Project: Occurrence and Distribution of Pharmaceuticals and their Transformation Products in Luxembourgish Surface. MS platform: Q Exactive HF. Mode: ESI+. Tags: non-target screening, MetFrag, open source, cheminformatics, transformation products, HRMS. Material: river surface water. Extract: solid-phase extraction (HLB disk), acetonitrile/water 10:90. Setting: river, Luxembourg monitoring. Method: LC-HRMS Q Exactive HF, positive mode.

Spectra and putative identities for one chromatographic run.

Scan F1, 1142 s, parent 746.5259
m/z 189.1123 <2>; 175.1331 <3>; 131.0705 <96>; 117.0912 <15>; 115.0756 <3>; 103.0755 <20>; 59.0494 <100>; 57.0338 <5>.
C36H76NO14+; most likely C36H72O14 as [M+NH4]+. No structure assigned.
Peak formulas, by exact mass: m/z 57.0338 C3H5O+; m/z 59.0494 C3H7O+; m/z 103.0755 C5H11O2+; m/z 117.0912 C6H13O2+; m/z 131.0705 C6H11O3+
Candidates for C36H72O14 [M+NH4]+, with the chance of each: CC(O)COC(C)COC(C)COC(C)COC(C)COC(C)COC(C)COC(C)COC(C)COC(C)COC(C)COCCC(=O)O, p=0.16; other, p=0.84

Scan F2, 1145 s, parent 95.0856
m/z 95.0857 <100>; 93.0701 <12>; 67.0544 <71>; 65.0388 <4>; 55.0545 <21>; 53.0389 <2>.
Composition C7H11+; not identified further. Possibly formed in the source.
Peak formulas, by exact mass: m/z 55.0545 C4H7+ (loss of C3H4); m/z 65.0388 C5H5+ (loss of C2H6); m/z 67.0544 C5H7+ (loss of C2H4); m/z 95.0857 C7H11+ (precursor)

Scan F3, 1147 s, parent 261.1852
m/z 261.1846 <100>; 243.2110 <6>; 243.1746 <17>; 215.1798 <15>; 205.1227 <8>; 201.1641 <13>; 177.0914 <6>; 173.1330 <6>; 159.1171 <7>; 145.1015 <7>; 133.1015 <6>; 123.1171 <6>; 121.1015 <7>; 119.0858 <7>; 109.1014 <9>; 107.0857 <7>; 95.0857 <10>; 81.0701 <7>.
Composition C17H25O2+; not identified further.
Peak formulas, by exact mass: m/z 81.0701 C6H9+; m/z 95.0857 C7H11+; m/z 107.0857 C8H11+; m/z 109.1014 C8H13+; m/z 119.0858 C9H11+; m/z 121.1015 C9H13+; m/z 123.1171 C9H15+; m/z 133.1015 C10H13+; m/z 145.1015 C11H13+; m/z 159.1171 C12H15+; m/z 173.1330 C13H17+ (loss of C4H8O2); m/z 177.0914 C11H13O2+ (loss of C6H12); m/z 201.1641 C15H21+ (loss of C2H4O2); m/z 205.1227 C13H17O2+ (loss of C4H8); m/z 215.1798 C16H23+ (loss of CH2O2); m/z 243.1746 C17H23O+ (loss of H2O); m/z 261.1846 C17H25O2+ (precursor)

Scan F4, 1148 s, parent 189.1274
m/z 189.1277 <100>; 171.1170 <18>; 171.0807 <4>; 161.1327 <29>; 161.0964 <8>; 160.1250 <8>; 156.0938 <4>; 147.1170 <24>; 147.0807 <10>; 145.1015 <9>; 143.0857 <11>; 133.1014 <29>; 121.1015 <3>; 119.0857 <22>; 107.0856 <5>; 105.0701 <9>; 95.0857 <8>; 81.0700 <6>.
Composition C13H17O+; not identified further.
Peak formulas, by exact mass: m/z 81.0700 C6H9+; m/z 95.0857 C7H11+ (loss of C6H6O); m/z 105.0701 C8H9+ (loss of C5H8O); m/z 107.0856 C8H11+ (loss of C5H6O); m/z 119.0857 C9H11+ (loss of C4H6O); m/z 121.1015 C9H13+ (loss of C4H4O); m/z 133.1014 C10H13+ (loss of C3H4O); m/z 143.0857 C11H11+ (loss of C2H6O); m/z 145.1015 C11H13+ (loss of C2H4O); m/z 147.0807 C10H11O+ (loss of C3H6); m/z 147.1170 C11H15+ (loss of C2H2O); m/z 156.0938 C12H12+•; m/z 160.1250 C12H16+•; m/z 161.0964 C11H13O+ (loss of C2H4); m/z 161.1327 C12H17+ (loss of CO); m/z 171.1170 C13H15+ (loss of H2O); m/z 189.1277 C13H17O+ (precursor)

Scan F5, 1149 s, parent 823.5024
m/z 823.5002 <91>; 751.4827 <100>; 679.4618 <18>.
No annotation.

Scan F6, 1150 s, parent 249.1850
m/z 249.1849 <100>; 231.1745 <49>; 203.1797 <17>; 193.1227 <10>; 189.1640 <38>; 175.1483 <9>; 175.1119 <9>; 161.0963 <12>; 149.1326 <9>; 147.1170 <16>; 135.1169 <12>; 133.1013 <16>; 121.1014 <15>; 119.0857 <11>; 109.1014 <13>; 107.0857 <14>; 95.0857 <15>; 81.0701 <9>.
C16H25O2+; most likely C16H24O2 as [M+H]+. No structure assigned.
Peak formulas, by exact mass: m/z 81.0701 C6H9+; m/z 95.0857 C7H11+; m/z 107.0857 C8H11+; m/z 109.1014 C8H13+; m/z 119.0857 C9H11+; m/z 121.1014 C9H13+; m/z 133.1013 C10H13+; m/z 135.1169 C10H15+; m/z 147.1170 C11H15+; m/z 149.1326 C11H17+; m/z 161.0963 C11H13O+ (loss of C5H12O); m/z 175.1119 C12H15O+ (loss of C4H10O); m/z 175.1483 C13H19+ (loss of C3H6O2); m/z 189.1640 C14H21+ (loss of C2H4O2); m/z 193.1227 C12H17O2+ (loss of C4H8); m/z 203.1797 C15H23+ (loss of CH2O2); m/z 231.1745 C16H23O+ (loss of H2O); m/z 249.1849 C16H25O2+ (precursor)

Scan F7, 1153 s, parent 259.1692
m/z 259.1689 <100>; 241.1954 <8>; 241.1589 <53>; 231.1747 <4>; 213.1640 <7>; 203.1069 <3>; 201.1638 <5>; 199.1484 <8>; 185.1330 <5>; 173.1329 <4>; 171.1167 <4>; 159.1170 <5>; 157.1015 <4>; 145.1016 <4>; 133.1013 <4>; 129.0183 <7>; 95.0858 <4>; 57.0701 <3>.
Composition C17H23O2+; not identified further.
Peak formulas, by exact mass: m/z 57.0701 C4H9+; m/z 95.0858 C7H11+; m/z 133.1013 C10H13+; m/z 145.1016 C11H13+; m/z 157.1015 C12H13+; m/z 159.1170 C12H15+; m/z 171.1167 C13H15+ (loss of C4H8O2); m/z 173.1329 C13H17+ (loss of C4H6O2); m/z 185.1330 C14H17+ (loss of C3H6O2); m/z 199.1484 C15H19+ (loss of C2H4O2); m/z 201.1638 C15H21+ (loss of C2H2O2); m/z 203.1069 C13H15O2+ (loss of C4H8); m/z 213.1640 C16H21+ (loss of CH2O2); m/z 231.1747 C16H23O+ (loss of CO); m/z 241.1589 C17H21O+ (loss of H2O); m/z 259.1689 C17H23O2+ (precursor)

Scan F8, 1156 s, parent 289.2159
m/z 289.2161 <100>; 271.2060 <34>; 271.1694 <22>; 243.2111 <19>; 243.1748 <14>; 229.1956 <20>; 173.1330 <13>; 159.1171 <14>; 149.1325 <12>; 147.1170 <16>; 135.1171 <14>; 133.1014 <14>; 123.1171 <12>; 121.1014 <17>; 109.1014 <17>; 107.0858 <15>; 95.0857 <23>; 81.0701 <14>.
Composition C19H29O2+; not identified further.
Peak formulas, by exact mass: m/z 81.0701 C6H9+; m/z 95.0857 C7H11+; m/z 107.0858 C8H11+; m/z 109.1014 C8H13+; m/z 121.1014 C9H13+; m/z 123.1171 C9H15+; m/z 133.1014 C10H13+; m/z 135.1171 C10H15+; m/z 147.1170 C11H15+; m/z 149.1325 C11H17+; m/z 159.1171 C12H15+; m/z 173.1330 C13H17+; m/z 229.1956 C17H25+ (loss of C2H4O2); m/z 243.1748 C17H23O+ (loss of C2H6O); m/z 243.2111 C18H27+ (loss of CH2O2); m/z 271.2060 C19H27O+ (loss of H2O); m/z 289.2161 C19H29O2+ (precursor)

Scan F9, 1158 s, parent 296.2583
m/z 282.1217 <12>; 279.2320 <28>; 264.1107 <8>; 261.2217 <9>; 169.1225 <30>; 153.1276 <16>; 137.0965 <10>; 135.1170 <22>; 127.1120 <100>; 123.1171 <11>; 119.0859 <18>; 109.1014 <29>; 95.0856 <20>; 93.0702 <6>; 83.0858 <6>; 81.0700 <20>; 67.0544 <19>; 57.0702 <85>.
Composition C18H34NO2+; not identified further.
Peak formulas, by exact mass: m/z 57.0702 C4H9+; m/z 67.0544 C5H7+; m/z 81.0700 C6H9+; m/z 83.0858 C6H11+; m/z 93.0702 C7H9+; m/z 95.0856 C7H11+; m/z 109.1014 C8H13+; m/z 119.0859 C9H11+; m/z 123.1171 C9H15+; m/z 127.1120 C8H15O+; m/z 135.1170 C10H15+; m/z 137.0965 C9H13O+; m/z 153.1276 C10H17O+; m/z 169.1225 C10H17O2+; m/z 261.2217 C18H29O+ (loss of H2O + NH3); m/z 279.2320 C18H31O2+ (loss of NH3)

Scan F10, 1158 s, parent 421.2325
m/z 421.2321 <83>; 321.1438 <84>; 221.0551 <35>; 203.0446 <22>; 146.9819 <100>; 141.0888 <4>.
Composition C18H39NaO7P+; not identified further. Class: Organic phosphoric acids and derivatives.
Peak formulas, by exact mass: m/z 141.0888 C6H14NaO2+; m/z 146.9819 C2H5NaO4P+; m/z 203.0446 C6H13NaO4P+; m/z 221.0551 C6H15NaO5P+; m/z 321.1438 C12H27NaO6P+; m/z 421.2321 C18H39NaO7P+ (precursor)

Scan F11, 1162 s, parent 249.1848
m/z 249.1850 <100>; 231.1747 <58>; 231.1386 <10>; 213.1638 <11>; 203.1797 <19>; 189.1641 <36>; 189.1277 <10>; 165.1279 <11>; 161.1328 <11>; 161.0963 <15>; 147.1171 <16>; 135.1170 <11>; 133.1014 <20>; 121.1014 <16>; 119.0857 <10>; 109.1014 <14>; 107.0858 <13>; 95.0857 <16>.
Composition C16H25O2+; not identified further.
Peak formulas, by exact mass: m/z 95.0857 C7H11+; m/z 107.0858 C8H11+; m/z 109.1014 C8H13+; m/z 119.0857 C9H11+; m/z 121.1014 C9H13+; m/z 133.1014 C10H13+; m/z 135.1170 C10H15+; m/z 147.1171 C11H15+; m/z 161.0963 C11H13O+ (loss of C5H12O); m/z 161.1328 C12H17+ (loss of C4H8O2); m/z 165.1279 C11H17O+ (loss of C5H8O); m/z 189.1277 C13H17O+ (loss of C3H8O); m/z 189.1641 C14H21+ (loss of C2H4O2); m/z 203.1797 C15H23+ (loss of CH2O2); m/z 213.1638 C16H21+ (loss of 2 H2O); m/z 231.1747 C16H23O+ (loss of H2O); m/z 249.1850 C16H25O2+ (precursor)

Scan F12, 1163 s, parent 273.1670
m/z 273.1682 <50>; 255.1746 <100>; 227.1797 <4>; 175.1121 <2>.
No annotation.

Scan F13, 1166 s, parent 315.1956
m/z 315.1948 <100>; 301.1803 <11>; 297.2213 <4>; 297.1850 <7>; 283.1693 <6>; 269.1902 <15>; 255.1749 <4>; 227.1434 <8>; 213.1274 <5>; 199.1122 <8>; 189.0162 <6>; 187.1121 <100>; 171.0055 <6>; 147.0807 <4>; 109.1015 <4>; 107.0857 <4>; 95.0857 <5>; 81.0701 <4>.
C20H26O3, [M+H]+: 1,4a-dimethyl-9-oxo-7-propan-2-yl-3,4,10,10a-tetrahydro-2H-phenanthrene-1-carboxylic acid or an isomer (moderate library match). CC(C)c1ccc2c(c1)C(=O)CC1C(C)(C(=O)O)CCCC21C.
Peak formulas, by exact mass: m/z 147.0807 C10H11O+; m/z 187.1121 C13H15O+; m/z 199.1122 C14H15O+; m/z 213.1274 C15H17O+; m/z 227.1434 C16H19O+ (loss of C4H8O2); m/z 269.1902 C19H25O+ (loss of CH2O2); m/z 315.1948 C20H27O3+ (precursor)

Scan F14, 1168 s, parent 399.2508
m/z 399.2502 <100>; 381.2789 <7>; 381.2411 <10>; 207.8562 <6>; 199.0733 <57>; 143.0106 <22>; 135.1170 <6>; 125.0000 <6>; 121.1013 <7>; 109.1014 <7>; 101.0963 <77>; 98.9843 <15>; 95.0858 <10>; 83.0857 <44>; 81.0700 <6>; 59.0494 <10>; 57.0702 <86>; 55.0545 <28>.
Formula C18H39O7P, ion [M+H]+. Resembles Tri(butoxyethyl)phosphate (CCCCOCCOP(=O)(OCCOCCCC)OCCOCCCC) but not peak for peak; possibly an isomer.
Peak formulas, by exact mass: m/z 55.0545 C4H7+; m/z 57.0702 C4H9+; m/z 59.0494 C3H7O+; m/z 83.0857 C6H11+; m/z 98.9843 H4O4P+; m/z 101.0963 C6H13O+; m/z 125.0000 C2H6O4P+; m/z 143.0106 C2H8O5P+; m/z 199.0733 C6H16O5P+; m/z 399.2502 C18H40O7P+ (precursor)

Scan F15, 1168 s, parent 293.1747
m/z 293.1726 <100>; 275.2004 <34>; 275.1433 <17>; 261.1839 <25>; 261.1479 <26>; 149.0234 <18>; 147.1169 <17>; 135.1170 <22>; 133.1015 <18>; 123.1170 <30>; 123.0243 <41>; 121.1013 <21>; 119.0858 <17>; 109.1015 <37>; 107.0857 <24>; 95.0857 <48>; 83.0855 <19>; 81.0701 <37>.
Composition C17H25O4+; not identified further.
Peak formulas, by exact mass: m/z 81.0701 C6H9+; m/z 83.0855 C6H11+; m/z 95.0857 C7H11+; m/z 107.0857 C8H11+; m/z 109.1015 C8H13+; m/z 119.0858 C9H11+; m/z 121.1013 C9H13+; m/z 123.1170 C9H15+; m/z 133.1015 C10H13+; m/z 135.1170 C10H15+; m/z 147.1169 C11H15+; m/z 149.0234 C8H5O3+; m/z 261.1479 C16H21O3+ (loss of CH4O); m/z 293.1726 C17H25O4+ (precursor)

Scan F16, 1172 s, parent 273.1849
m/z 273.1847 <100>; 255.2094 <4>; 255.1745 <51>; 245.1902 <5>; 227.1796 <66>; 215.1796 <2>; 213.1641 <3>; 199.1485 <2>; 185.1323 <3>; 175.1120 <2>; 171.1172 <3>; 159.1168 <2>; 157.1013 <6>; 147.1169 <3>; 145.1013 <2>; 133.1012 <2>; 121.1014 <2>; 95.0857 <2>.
Composition C18H25O2+; not identified further.
Peak formulas, by exact mass: m/z 147.1169 C11H15+; m/z 157.1013 C12H13+; m/z 171.1172 C13H15+; m/z 185.1323 C14H17+ (loss of C4H8O2); m/z 213.1641 C16H21+ (loss of C2H4O2); m/z 227.1796 C17H23+ (loss of CH2O2); m/z 245.1902 C17H25O+ (loss of CO); m/z 255.1745 C18H23O+ (loss of H2O); m/z 273.1847 C18H25O2+ (precursor)

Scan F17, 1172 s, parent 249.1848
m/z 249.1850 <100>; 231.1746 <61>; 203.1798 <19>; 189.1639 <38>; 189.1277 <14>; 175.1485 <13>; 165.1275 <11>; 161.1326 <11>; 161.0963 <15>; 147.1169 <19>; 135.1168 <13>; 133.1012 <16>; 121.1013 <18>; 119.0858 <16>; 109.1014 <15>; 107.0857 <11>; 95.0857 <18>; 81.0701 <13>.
C16H25O2+; most likely C16H24O2 as [M+H]+. No structure assigned.
Peak formulas, by exact mass: m/z 81.0701 C6H9+; m/z 95.0857 C7H11+; m/z 107.0857 C8H11+; m/z 109.1014 C8H13+; m/z 119.0858 C9H11+; m/z 121.1013 C9H13+; m/z 133.1012 C10H13+; m/z 135.1168 C10H15+; m/z 147.1169 C11H15+; m/z 161.0963 C11H13O+ (loss of C5H12O); m/z 161.1326 C12H17+ (loss of C4H8O2); m/z 165.1275 C11H17O+ (loss of C5H8O); m/z 175.1485 C13H19+ (loss of C3H6O2); m/z 189.1277 C13H17O+ (loss of C3H8O); m/z 189.1639 C14H21+ (loss of C2H4O2); m/z 203.1798 C15H23+ (loss of CH2O2); m/z 231.1746 C16H23O+ (loss of H2O); m/z 249.1850 C16H25O2+ (precursor)

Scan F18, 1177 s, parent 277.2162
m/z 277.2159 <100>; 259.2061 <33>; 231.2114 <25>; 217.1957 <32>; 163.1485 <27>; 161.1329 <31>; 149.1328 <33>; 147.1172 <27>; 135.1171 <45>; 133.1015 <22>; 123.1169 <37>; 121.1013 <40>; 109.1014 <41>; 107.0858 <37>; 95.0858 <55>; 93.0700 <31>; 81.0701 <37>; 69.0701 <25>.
Composition C18H29O2+; not identified further. Class: Fatty Acyls.
Peak formulas, by exact mass: m/z 69.0701 C5H9+; m/z 81.0701 C6H9+; m/z 93.0700 C7H9+; m/z 95.0858 C7H11+; m/z 107.0858 C8H11+; m/z 109.1014 C8H13+; m/z 121.1013 C9H13+; m/z 123.1169 C9H15+; m/z 133.1015 C10H13+; m/z 135.1171 C10H15+; m/z 147.1172 C11H15+; m/z 149.1328 C11H17+; m/z 161.1329 C12H17+; m/z 163.1485 C12H19+; m/z 217.1957 C16H25+ (loss of C2H4O2); m/z 231.2114 C17H27+ (loss of CH2O2); m/z 259.2061 C18H27O+ (loss of H2O); m/z 277.2159 C18H29O2+ (precursor)

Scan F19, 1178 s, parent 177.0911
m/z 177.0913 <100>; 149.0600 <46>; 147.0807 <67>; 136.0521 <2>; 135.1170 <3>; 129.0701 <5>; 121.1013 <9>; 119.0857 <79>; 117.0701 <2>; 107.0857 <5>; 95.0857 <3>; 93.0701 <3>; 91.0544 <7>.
Composition C11H13O2+; not identified further.
Peak formulas, by exact mass: m/z 91.0544 C7H7+ (loss of C4H6O2); m/z 107.0857 C8H11+ (loss of C3H2O2); m/z 119.0857 C9H11+ (loss of C2H2O2); m/z 121.1013 C9H13+ (loss of C2O2); m/z 129.0701 C10H9+ (loss of CH4O2); m/z 147.0807 C10H11O+ (loss of CH2O); m/z 149.0600 C9H9O2+ (loss of C2H4); m/z 177.0913 C11H13O2+ (precursor)

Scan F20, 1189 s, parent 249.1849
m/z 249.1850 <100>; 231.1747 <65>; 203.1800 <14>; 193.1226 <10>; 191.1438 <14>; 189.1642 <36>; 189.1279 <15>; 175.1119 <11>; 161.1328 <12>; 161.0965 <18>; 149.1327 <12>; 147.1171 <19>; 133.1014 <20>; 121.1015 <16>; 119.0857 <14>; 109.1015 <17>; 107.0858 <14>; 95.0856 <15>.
C16H25O2+; most likely C16H24O2 as [M+H]+. No structure assigned.
Peak formulas, by exact mass: m/z 95.0856 C7H11+; m/z 107.0858 C8H11+; m/z 109.1015 C8H13+; m/z 119.0857 C9H11+; m/z 121.1015 C9H13+; m/z 133.1014 C10H13+; m/z 147.1171 C11H15+; m/z 149.1327 C11H17+; m/z 161.0965 C11H13O+ (loss of C5H12O); m/z 161.1328 C12H17+ (loss of C4H8O2); m/z 175.1119 C12H15O+ (loss of C4H10O); m/z 189.1279 C13H17O+ (loss of C3H8O); m/z 189.1642 C14H21+ (loss of C2H4O2); m/z 191.1438 C13H19O+ (loss of C3H6O); m/z 193.1226 C12H17O2+ (loss of C4H8); m/z 203.1800 C15H23+ (loss of CH2O2); m/z 231.1747 C16H23O+ (loss of H2O); m/z 249.1850 C16H25O2+ (precursor)
